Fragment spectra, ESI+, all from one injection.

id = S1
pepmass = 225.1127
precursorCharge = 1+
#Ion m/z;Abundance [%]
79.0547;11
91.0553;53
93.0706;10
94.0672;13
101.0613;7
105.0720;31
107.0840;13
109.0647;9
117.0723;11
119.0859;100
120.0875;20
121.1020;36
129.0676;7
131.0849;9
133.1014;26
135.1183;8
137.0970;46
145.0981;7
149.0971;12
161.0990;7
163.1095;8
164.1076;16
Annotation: The ion is C12H17O4+. (p = 1.00). tR 185 s.
Fragment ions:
m/z 79.0547 C6H7+ loss of C6H10O4
m/z 91.0553 C7H7+ loss of C5H10O4
m/z 93.0706 C7H9+ loss of C5H8O4
m/z 109.0647 C7H9O+ loss of C5H8O3
m/z 119.0859 C9H11+ loss of C3H6O4
m/z 121.1020 C9H13+ loss of C3H4O4
m/z 133.1014 C10H13+ loss of C2H4O4
m/z 135.1183 C10H15+ loss of C2H2O4
m/z 137.0970 C9H13O+ loss of C3H4O3
m/z 149.0971 C10H13O+ loss of C2H4O3

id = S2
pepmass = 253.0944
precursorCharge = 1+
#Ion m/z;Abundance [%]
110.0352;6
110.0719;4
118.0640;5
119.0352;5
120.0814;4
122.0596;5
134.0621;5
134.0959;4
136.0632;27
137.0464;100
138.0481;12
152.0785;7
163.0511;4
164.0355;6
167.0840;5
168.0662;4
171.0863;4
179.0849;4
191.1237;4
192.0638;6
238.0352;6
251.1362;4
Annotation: C10H13N4O4+; most likely C10H12N4O4 as [M+H]+. No structure assigned. Class: Purine nucleosides. (p = 0.90). tR 29 s.
Chance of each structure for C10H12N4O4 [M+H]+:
Deoxyinosine, O=c1[nH]cnc2c1ncn2C1CC(O)C(CO)O1 0.09
O=c1[nH]cnc2c1ncn2C1OC(CO)CC1O 0.04
not listed 0.87
Fragment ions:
m/z 110.0352 C4H4N3O+ loss of C6H9NO3
m/z 120.0814 C8H10N+ loss of C2H3N3O4
m/z 136.0632 C7H8N2O+•
m/z 137.0464 C5H5N4O+ loss of C5H8O3
m/z 163.0511 C8H7N2O2+ loss of C2H6N2O2
m/z 164.0355 C8H6NO3+ loss of C2H7N3O

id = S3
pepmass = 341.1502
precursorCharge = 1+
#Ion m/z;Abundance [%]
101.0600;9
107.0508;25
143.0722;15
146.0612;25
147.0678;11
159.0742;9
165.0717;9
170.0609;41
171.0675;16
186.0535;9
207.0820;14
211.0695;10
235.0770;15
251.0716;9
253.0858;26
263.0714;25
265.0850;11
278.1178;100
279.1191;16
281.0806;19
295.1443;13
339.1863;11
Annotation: The ion is C19H21N2O4+. (p = 0.91). tR 163 s.
Fragment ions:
m/z 101.0600 C5H9O2+
m/z 146.0612 C9H8NO+ loss of C10H13NO3
m/z 147.0678 C9H9NO+•
m/z 165.0717 C13H9+ loss of C6H12N2O4
m/z 170.0609 C11H8NO+ loss of C8H13NO3
m/z 207.0820 C15H11O+ loss of C4H10N2O3
m/z 235.0770 C16H11O2+ loss of C3H10N2O2
m/z 251.0716 C16H11O3+ loss of C3H10N2O
m/z 263.0714 C17H11O3+ loss of C2H10N2O
m/z 278.1178 C18H16NO2+ loss of CH5NO2
m/z 295.1443 C18H19N2O2+ loss of CH2O2

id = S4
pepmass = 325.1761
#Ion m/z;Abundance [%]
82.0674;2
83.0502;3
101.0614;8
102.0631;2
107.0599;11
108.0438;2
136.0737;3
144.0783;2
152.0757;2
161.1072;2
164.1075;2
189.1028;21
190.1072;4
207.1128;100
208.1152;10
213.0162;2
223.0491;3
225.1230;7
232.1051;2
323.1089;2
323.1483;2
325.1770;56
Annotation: Unknown. tR 145 s.

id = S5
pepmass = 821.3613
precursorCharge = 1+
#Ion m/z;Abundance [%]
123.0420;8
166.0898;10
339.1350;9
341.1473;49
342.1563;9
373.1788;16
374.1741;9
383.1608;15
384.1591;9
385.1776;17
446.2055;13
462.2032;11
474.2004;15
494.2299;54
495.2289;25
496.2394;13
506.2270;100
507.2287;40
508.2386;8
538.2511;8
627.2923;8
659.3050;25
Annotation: C42H53N4O13+; most likely C42H52N4O13 as [M+H]+. No structure assigned. Class: Tetrapyrroles and derivatives. (p = 0.92). tR 274 s.
Chance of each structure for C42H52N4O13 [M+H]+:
C=CC1=C(C)C(CC2=NC(=C3c4[nH]c(Cc5[nH]c(C=O)c(C)c5CCOC5OC(CO)C(O)C(O)C5O)c(C)c4C(=O)C3C(=O)OC)C(CCC(=O)OC)C2C)NC1=O (in silico) 0.11
not listed 0.89
Fragment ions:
m/z 339.1350 C19H19N2O4+
m/z 342.1563 C16H24NO7+
m/z 373.1788 C20H25N2O5+
m/z 374.1741 C19H24N3O5+
m/z 383.1608 C21H23N2O5+
m/z 385.1776 C21H25N2O5+
m/z 446.2055 C20H32NO10+
m/z 462.2032 C26H28N3O5+
m/z 474.2004 C21H32NO11+
m/z 494.2299 C27H32N3O6+
m/z 496.2394 C21H38NO12+
m/z 506.2270 C22H36NO12+
m/z 538.2511 C23H40NO13+

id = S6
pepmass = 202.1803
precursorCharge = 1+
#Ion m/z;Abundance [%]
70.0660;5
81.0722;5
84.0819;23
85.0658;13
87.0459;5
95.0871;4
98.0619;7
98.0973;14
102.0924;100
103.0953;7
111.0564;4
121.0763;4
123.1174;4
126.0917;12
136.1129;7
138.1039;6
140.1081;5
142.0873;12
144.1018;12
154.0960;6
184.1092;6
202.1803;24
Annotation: The ion is C11H24NO2+. (p = 0.99). tR 19 s.
Chance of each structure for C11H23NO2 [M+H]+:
4-Hydroxy-1-(2-hydroxyethyl)-2,2,6,6-tetramethylpiperidine, CC1(C)CC(O)CC(C)(C)N1CCO 0.15
not listed 0.85
Fragment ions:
m/z 70.0660 C4H8N+ loss of C7H16O2
m/z 84.0819 C5H10N+ loss of C6H14O2
m/z 85.0658 C5H9O+ loss of C6H15NO
m/z 98.0973 C6H12N+ loss of C5H12O2
m/z 102.0924 C5H12NO+ loss of C6H12O
m/z 123.1174 C9H15+ loss of C2H9NO2
m/z 136.1129 C9H14N+ loss of C2H10O2
m/z 140.1081 C8H14NO+ loss of C3H10O
m/z 144.1018 C7H14NO2+ loss of C4H10
m/z 202.1803 precursor

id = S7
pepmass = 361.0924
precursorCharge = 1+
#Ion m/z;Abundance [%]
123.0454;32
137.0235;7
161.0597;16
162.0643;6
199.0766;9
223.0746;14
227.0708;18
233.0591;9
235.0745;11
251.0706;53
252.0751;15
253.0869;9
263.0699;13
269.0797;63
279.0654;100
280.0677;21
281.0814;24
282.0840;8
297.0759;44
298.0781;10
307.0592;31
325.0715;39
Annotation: C18H17O8+; most likely C18H16O8 as [M+H]+. No structure assigned. (p = 0.98). tR 53 s.
Fragment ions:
m/z 137.0235 C7H5O3+
m/z 161.0597 C10H9O2+
m/z 199.0766 C13H11O2+ loss of C5H6O6
m/z 227.0708 C14H11O3+ loss of C4H6O5
m/z 251.0706 C16H11O3+ loss of C2H6O5
m/z 253.0869 C16H13O3+ loss of C2H4O5
m/z 279.0654 C17H11O4+ loss of CH6O4
m/z 281.0814 C17H13O4+ loss of CH4O4
m/z 297.0759 C17H13O5+ loss of CH2O2 + H2O
m/z 325.0715 C18H13O6+ loss of 2 H2O

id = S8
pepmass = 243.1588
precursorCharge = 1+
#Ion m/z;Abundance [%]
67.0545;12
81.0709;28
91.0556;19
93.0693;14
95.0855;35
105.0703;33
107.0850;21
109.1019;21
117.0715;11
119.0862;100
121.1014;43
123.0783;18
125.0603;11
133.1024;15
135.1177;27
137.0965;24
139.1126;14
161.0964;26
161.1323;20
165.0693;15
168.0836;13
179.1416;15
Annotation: The ion is C13H23O4+. (p = 0.98). tR 188 s.
Fragment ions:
m/z 67.0545 C5H7+ loss of C8H16O4
m/z 81.0709 C6H9+ loss of C7H14O4
m/z 91.0556 C7H7+ loss of C6H16O4
m/z 95.0855 C7H11+ loss of C6H12O4
m/z 105.0703 C8H9+ loss of C5H14O4
m/z 109.1019 C8H13+ loss of C5H10O4
m/z 119.0862 C9H11+ loss of C4H12O4
m/z 121.1014 C9H13+ loss of C4H10O4
m/z 125.0603 C7H9O2+ loss of C6H14O2
m/z 133.1024 C10H13+ loss of C3H10O4
m/z 135.1177 C10H15+ loss of C3H8O4
m/z 137.0965 C9H13O+ loss of C4H10O3
m/z 139.1126 C9H15O+ loss of C4H8O3
m/z 161.0964 C11H13O+ loss of C2H10O3

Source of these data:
Species: Ceratotherium simum simum
Mass spectrometer: maXis
Preparation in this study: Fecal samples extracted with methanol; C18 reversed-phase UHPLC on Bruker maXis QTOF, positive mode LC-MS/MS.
Sample metadata: method: C18 UHPLC, Bruker maXis QTOF, positive mode; material: feces; extract: methanol
Title: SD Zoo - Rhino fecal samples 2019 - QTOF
Tags: rhino, transition, fecal metabolome
